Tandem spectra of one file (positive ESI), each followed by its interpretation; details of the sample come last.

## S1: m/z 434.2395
# VERY STRONG (over 70%)
155.070; 417.211 [C20H33O9+ (NH3 lost)]; 173.081
# STRONG (30 to 70%)
217.107 [C10H17O5+]; 111.044 [C6H7O2+]
# MEDIUM (10 to 30%)
418.215; 345.154 [C16H25O8+ (C4H11NO lost)]; 129.055 [C6H9O3+]; 156.074
# WEAK (up to 10%)
174.084; 101.060 [C5H9O2+]; 228.083 [C17H10N+]; 83.050 [C5H7O+]; 218.110
ID: Ion C20H36NO9+, likely [M+NH4]+ of C20H32O9; structure open. Confidence 0.98. Retention 277 s.
Structure candidates for C20H32O9 [M+NH4]+, most likely first: O=C1CCCCC(=O)OCCOCCOC(=O)CCCCC(=O)OCCCCO1 (in silico) 15% | none of these 85%

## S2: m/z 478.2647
# VERY STRONG (over 70%)
155.070; 173.081
# STRONG (30 to 70%)
461.238 [C22H37O10+ (NH3 lost)]
# MEDIUM (10 to 30%)
111.044 [C6H7O2+]; 389.180 [C18H29O9+ (C4H11NO lost)]; 217.107 [C10H17O5+]; 433.207 [C20H33O10+ (C2H7N lost)]; 261.133 [C12H21O6+]; 462.241; 129.055 [C6H9O3+]; 89.060 [C4H9O2+]; 156.074; 373.185 [C18H29O8+ (C4H11NO2 lost)]
# WEAK (up to 10%)
103.076 [C5H11O2+]
ID: Ion C22H40NO10+, likely [M+NH4]+ of C22H36O10; structure open. Confidence 0.90. Retention 280 s.

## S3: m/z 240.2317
# VERY STRONG (over 70%)
240.232 [precursor]
# WEAK (up to 10%)
183.174 [C12H23O+ (C3H7N lost)]; 95.086 [C7H11+ (C8H19NO lost)]; 109.102 [C8H13+ (C7H17NO lost)]; 200.110; 200.240; 108.081 [C7H10N+ (C8H20O lost)]; 85.102 [C6H13+ (C9H17NO lost)]; 83.086 [C6H11+ (C9H19NO lost)]; 81.071 [C6H9+ (C9H21NO lost)]; 123.118 [C9H15+ (C6H15NO lost)]; 111.046; 186.225; 89.061
ID: Composition C15H30NO+; not identified further. Confidence 1.00. Retention 280 s.
Structure candidates, most likely first: N-cyclopropyldodecanamide, CCCCCCCCCCCC(=O)NC1CC1 as [M+H]+ 30% | N-(3-hydroxypropyl)dodecanamide, CCCCCCCCCCCC(=O)NCCCO as [M+H-H2O]+ 4% | none of these 66%

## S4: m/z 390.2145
# VERY STRONG (over 70%)
173.081
# STRONG (30 to 70%)
373.185 [C18H29O8+ (NH3 lost)]; 155.070
# MEDIUM (10 to 30%)
111.044 [C6H7O2+]; 374.189; 129.055 [C6H9O3+]; 149.023 [C8H5O3+]; 174.084; 156.074
# WEAK (up to 10%)
101.060 [C5H9O2+]; 83.050 [C5H7O+]; 227.128 [C12H19O4+ (C6H13NO4 lost)]; 245.138 [C12H21O5+ (C6H11NO3 lost)]; 217.107 [C10H17O5+ (C8H15NO3 lost)]
ID: Ion C18H32NO8+, likely [M+NH4]+ of C18H28O8; structure open. Class: Carboxylic acids and derivatives. Confidence 0.98. Retention 281 s.
Structure candidates for C18H28O8 [M+NH4]+, most likely first: O=C1CCCCC(=O)OCCOC(=O)CCCCC(=O)OCCCCO1 (in silico) 11% | none of these 89%

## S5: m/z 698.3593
# VERY STRONG (over 70%)
155.070
# STRONG (30 to 70%)
187.096 [C9H15O4+]; 217.107 [C10H17O5+]; 433.206 [C20H33O10+]; 111.044 [C6H7O2+]
# MEDIUM (10 to 30%)
173.081; 143.070 [C7H11O3+]; 161.081 [C7H13O4+]; 261.133 [C12H21O6+]; 403.196 [C19H31O9+]; 249.133 [C11H21O6+]; 115.076 [C6H11O2+]
# WEAK (up to 10%)
434.210; 129.055 [C6H9O3+]
ID: Ion C31H56NO16+, likely [M+NH4]+ of C31H52O16; structure open. Class: Carboxylic acids and derivatives. Confidence 0.92. Retention 283 s.

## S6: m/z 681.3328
# VERY STRONG (over 70%)
155.070
# STRONG (30 to 70%)
187.096 [C9H15O4+]; 111.044 [C6H7O2+]
# MEDIUM (10 to 30%)
217.107 [C10H17O5+]; 433.206 [C20H33O10+]; 173.081; 143.070 [C7H11O3+]; 115.076 [C6H11O2+]
# WEAK (up to 10%)
161.081 [C7H13O4+]; 156.073; 261.133 [C12H21O6+]; 83.050 [C5H7O+]; 403.196 [C19H31O9+]; 129.055 [C6H9O3+]
ID: Ion C31H53O16+, likely [M+H]+ of C31H52O16; structure open. Class: Carboxylic acids and derivatives. Confidence 0.92. Retention 283 s.

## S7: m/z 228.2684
# VERY STRONG (over 70%)
228.268 [precursor]
# MEDIUM (10 to 30%)
116.144 [C7H18N+ (C8H16 lost)]
# WEAK (up to 10%)
117.147
ID: Composition C15H34N+; not identified further. Class: Organonitrogen compounds. Confidence 1.00. Retention 288 s.

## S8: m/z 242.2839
# VERY STRONG (over 70%)
242.284 [precursor]
# MEDIUM (10 to 30%)
186.221 [C12H28N+ (C4H8 lost)]
# WEAK (up to 10%)
158.190 [C10H24N+ (C6H12 lost)]; 102.128 [C6H16N+ (C10H20 lost)]; 187.225
ID: Composition C16H36N+; not identified further. Class: Organonitrogen compounds. Confidence 1.00. Retention 292 s.

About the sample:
Sample origin: Homo sapiens
MS platform: Q Exactive
Study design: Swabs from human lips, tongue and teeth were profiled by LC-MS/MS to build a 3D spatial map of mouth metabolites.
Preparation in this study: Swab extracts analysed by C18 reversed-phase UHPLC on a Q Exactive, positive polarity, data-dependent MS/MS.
Material: mouth swab
Method: C18 RP-UHPLC, Q Exactive, positive mode
Data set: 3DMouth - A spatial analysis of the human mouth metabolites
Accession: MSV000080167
